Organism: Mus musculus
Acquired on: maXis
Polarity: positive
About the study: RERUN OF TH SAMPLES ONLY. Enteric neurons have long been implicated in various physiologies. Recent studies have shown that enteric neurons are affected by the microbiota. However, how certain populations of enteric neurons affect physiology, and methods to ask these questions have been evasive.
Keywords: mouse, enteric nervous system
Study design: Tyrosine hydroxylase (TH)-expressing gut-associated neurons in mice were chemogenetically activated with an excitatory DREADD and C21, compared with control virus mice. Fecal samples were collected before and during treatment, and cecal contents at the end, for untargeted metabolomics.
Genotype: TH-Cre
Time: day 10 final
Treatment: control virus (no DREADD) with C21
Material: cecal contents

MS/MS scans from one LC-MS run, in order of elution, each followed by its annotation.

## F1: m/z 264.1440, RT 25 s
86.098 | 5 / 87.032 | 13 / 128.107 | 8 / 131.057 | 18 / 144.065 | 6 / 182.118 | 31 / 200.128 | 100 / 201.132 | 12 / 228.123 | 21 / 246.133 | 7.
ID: Likely formula C11H21NO6 ([M+H]+, ion C11H22NO6+). Likely class: Carboxylic acids and derivatives.
Structure candidates for C11H21NO6 [M+H]+, most likely first: CC(C)CC(NCC(=O)C(O)C(O)CO)C(=O)O: 19%; CC(C)CC(NCC1(O)OCC(O)C1O)C(=O)O (in silico): 16%; other: 65%
Peaks: m/z 128.107 C7H14NO+; m/z 144.065 C6H10NO3+; m/z 182.118 C10H16NO2+; m/z 200.128 C10H18NO3+; m/z 228.123 C11H18NO4+; m/z 246.133 C11H20NO5+

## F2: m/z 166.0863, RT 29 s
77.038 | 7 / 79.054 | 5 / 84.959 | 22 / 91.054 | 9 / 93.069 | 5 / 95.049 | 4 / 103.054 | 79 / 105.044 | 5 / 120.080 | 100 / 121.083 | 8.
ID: [M+H]+, C9H11NO2, NC(Cc1ccccc1)C(=O)O, Phenylalanine [level 2] No standard was run, so an isomer is possible. Belongs to Organic acids and derivatives > Carboxylic acids and derivatives.
Peaks: m/z 79.054 C6H7+ (*c1ccccc1); m/z 91.054 C7H7+ benzyl/tropylium; m/z 93.069 C7H9+ (*Cc1ccccc1); m/z 95.049 C6H7O+; m/z 103.054 C8H7+; m/z 120.080 C8H10N+ phenylalanine immonium

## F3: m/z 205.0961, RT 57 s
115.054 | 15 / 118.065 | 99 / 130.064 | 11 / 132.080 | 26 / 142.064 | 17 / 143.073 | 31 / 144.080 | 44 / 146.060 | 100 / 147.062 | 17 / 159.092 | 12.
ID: Tryptophan, C11H12N2O2, [M+H]+, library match (level 2). SMILES NC(Cc1c[nH]c2ccccc12)C(=O)O. Compound class: Organoheterocyclic compounds / Indoles and derivatives.
Peaks: m/z 115.054 C9H7+; m/z 118.065 C8H8N+ (*c1c[nH]c2ccccc12); m/z 130.064 C9H8N+ indolylmethyl (quinolinium); m/z 132.080 C9H10N+ (*Cc1c[nH]c2ccccc12); m/z 142.064 C10H8N+; m/z 144.080 C10H10N+; m/z 146.060 C9H8NO+; m/z 159.092 C10H11N2+ tryptophan immonium

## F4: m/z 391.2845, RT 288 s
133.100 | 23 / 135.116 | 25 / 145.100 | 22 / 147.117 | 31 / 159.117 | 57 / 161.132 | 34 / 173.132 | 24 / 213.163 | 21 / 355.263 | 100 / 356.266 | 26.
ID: Likely formula C24H38O4 ([M+H]+, ion C24H39O4+). Likely class: Steroids and steroid derivatives.
Structure candidates, most likely first: CC(CCC(=O)O)C1CCC2C3CC(=O)C4CC(O)CCC4(C)C3CCC12C as [M+H]+: 16%; 3beta,7beta-Dihydroxychol-5-en-24-oic Acid, CC(CCC(=O)O)C1CCC2C3C(O)C=C4CC(O)CCC4(C)C3CCC12C as [M+H]+: 6%; Muricholic acid, CC(CCC(=O)O)C1CCC2C3C(O)C(O)C4CC(O)CCC4(C)C3CCC12C as [M+H-H2O]+: 4%; 12alpha-hydroxy-3-oxo-5beta-cholan-24-oate, CC(CCC(=O)O)C1CCC2C3CCC4CC(=O)CCC4(C)C3CC(O)C12C as [M+H]+: 4%; other: 70%
Peaks: m/z 133.100 C10H13+; m/z 135.116 C10H15+; m/z 145.100 C11H13+; m/z 147.117 C11H15+; m/z 159.117 C12H15+; m/z 161.132 C12H17+; m/z 173.132 C13H17+; m/z 213.163 C16H21+; m/z 355.263 C24H35O2+

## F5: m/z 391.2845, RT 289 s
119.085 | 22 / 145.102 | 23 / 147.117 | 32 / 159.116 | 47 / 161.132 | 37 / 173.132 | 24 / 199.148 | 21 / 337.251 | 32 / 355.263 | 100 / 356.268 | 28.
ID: Likely formula C24H38O4 ([M+H]+, ion C24H39O4+). Likely class: Steroids and steroid derivatives.
Structure candidates, most likely first: CC(CCC(=O)O)C1CCC2C3CC(=O)C4CC(O)CCC4(C)C3CCC12C as [M+H]+: 16%; 3beta,7beta-Dihydroxychol-5-en-24-oic Acid, CC(CCC(=O)O)C1CCC2C3C(O)C=C4CC(O)CCC4(C)C3CCC12C as [M+H]+: 6%; Muricholic acid, CC(CCC(=O)O)C1CCC2C3C(O)C(O)C4CC(O)CCC4(C)C3CCC12C as [M+H-H2O]+: 4%; 12alpha-hydroxy-3-oxo-5beta-cholan-24-oate, CC(CCC(=O)O)C1CCC2C3CCC4CC(=O)CCC4(C)C3CC(O)C12C as [M+H]+: 4%; other: 70%
Peaks: m/z 119.085 C9H11+; m/z 145.102 C11H13+; m/z 147.117 C11H15+; m/z 159.116 C12H15+; m/z 161.132 C12H17+; m/z 173.132 C13H17+; m/z 199.148 C15H19+; m/z 337.251 C24H33O+; m/z 355.263 C24H35O2+

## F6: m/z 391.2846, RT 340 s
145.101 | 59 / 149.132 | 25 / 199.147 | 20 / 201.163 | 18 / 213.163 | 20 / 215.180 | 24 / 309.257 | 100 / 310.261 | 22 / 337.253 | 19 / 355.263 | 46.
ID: 12-Ketolithocholic acid, C24H38O4, [M+H]+, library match (level 2). SMILES CC(CCC(=O)O)C1CCC2C3CCC4CC(O)CCC4(C)C3CC(=O)C12C. Compound class: Steroids and steroid derivatives.
Peaks: m/z 145.101 C11H13+; m/z 149.132 C11H17+; m/z 199.147 C15H19+; m/z 201.163 C15H21+; m/z 213.163 C16H21+; m/z 215.180 C16H23+; m/z 309.257 C23H33+; m/z 337.253 C24H33O+; m/z 355.263 C24H35O2+

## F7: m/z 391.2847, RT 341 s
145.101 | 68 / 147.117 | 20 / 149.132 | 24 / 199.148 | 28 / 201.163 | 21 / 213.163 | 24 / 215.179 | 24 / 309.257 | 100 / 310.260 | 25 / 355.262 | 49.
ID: [M+H]+, C24H38O4, CC(CCC(=O)O)C1CCC2C3CCC4CC(O)CCC4(C)C3CC(=O)C12C, 12-Ketolithocholic acid [level 2]. Class: Lipids and lipid-like molecules > Steroids and steroid derivatives.
Peaks: m/z 145.101 C11H13+; m/z 147.117 C11H15+; m/z 149.132 C11H17+; m/z 199.148 C15H19+; m/z 201.163 C15H21+; m/z 213.163 C16H21+; m/z 215.179 C16H23+; m/z 309.257 C23H33+; m/z 355.262 C24H35O2+

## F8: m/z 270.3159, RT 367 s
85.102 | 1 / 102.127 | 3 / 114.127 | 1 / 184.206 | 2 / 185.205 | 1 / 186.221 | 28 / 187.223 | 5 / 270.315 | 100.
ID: Composition C18H40N+; not identified further. Likely class: Organonitrogen compounds.
Peaks: m/z 102.127 C6H16N+; m/z 184.206 C12H26N+; m/z 186.221 C12H28N+; m/z 270.315 precursor

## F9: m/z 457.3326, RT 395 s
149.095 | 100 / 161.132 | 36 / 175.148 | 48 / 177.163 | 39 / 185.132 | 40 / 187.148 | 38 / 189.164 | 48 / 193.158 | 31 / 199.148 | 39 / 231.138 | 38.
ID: Likely formula C29H44O4 ([M+H]+, ion C29H45O4+).
Structure candidates for C29H44O4 [M+H]+, most likely first: 30-Norhederagenin, C=C1CCC2(C(=O)O)CCC3(C)C(=CCC4C5(C)CCC(O)C(C)(CO)C5CCC43C)C2C1: 11%; CC(C)=CCCC1=C2C(CC3(C)C2CC(O)C2C4(C)CCC(O)C(C)C4CCC23C)OC1=O: 4%; other: 85%
Peaks: m/z 149.095 C10H13O+; m/z 161.132 C12H17+; m/z 175.148 C13H19+; m/z 177.163 C13H21+; m/z 185.132 C14H17+; m/z 187.148 C14H19+; m/z 189.164 C14H21+; m/z 193.158 C13H21O+; m/z 199.148 C15H19+; m/z 231.138 C15H19O2+

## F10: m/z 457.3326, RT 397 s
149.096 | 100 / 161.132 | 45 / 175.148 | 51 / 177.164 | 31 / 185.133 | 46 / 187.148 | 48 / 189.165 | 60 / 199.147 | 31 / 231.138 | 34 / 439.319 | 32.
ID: Likely formula C29H44O4 ([M+H]+, ion C29H45O4+).
Structure candidates for C29H44O4 [M+H]+, most likely first: 30-Norhederagenin, C=C1CCC2(C(=O)O)CCC3(C)C(=CCC4C5(C)CCC(O)C(C)(CO)C5CCC43C)C2C1: 11%; CC(C)=CCCC1=C2C(CC3(C)C2CC(O)C2C4(C)CCC(O)C(C)C4CCC23C)OC1=O: 4%; other: 85%
Peaks: m/z 149.096 C10H13O+; m/z 161.132 C12H17+; m/z 175.148 C13H19+; m/z 177.164 C13H21+; m/z 185.133 C14H17+; m/z 187.148 C14H19+; m/z 189.165 C14H21+; m/z 199.147 C15H19+; m/z 231.138 C15H19O2+; m/z 439.319 C29H43O3+

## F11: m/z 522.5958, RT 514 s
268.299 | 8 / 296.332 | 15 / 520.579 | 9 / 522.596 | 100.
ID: Composition C36H76N+; not identified further. Likely class: Organonitrogen compounds.
Peaks: m/z 268.299 C18H38N+; m/z 296.332 C20H42N+; m/z 522.596 precursor

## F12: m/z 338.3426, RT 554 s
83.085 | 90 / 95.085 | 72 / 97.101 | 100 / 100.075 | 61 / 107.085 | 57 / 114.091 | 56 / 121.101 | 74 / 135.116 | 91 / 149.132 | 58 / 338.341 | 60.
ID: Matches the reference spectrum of FA 22:1 amide: C22H43NO, ion [M+H]+. The chain is known only by its carbons and double bonds. (fatty acid amide).
Peaks: m/z 83.085 C6H11+; m/z 95.085 C7H11+; m/z 97.101 C7H13+; m/z 100.075 C5H10NO+; m/z 107.085 C8H11+; m/z 114.091 C6H12NO+; m/z 121.101 C9H13+; m/z 135.116 C10H15+; m/z 149.132 C11H17+; m/z 338.341 precursor

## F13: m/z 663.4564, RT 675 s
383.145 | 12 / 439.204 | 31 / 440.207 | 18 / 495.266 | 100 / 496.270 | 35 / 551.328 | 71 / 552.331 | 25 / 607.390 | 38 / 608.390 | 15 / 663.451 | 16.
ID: Putatively Tris(2,4-di-tert-butylphenyl)phosphate (C42H63O4P, [M+H]+): CC(C)(C)c1ccc(OP(=O)(Oc2ccc(C(C)(C)C)cc2C(C)(C)C)Oc2ccc(C(C)(C)C)cc2C(C)(C)C)c(C(C)(C)C)c1 Isomers are not excluded. (Organic phosphoric acids and derivatives).
Peaks: m/z 439.204 C26H32O4P+; m/z 495.266 C30H40O4P+; m/z 551.328 C34H48O4P+; m/z 607.390 C38H56O4P+; m/z 663.451 precursor
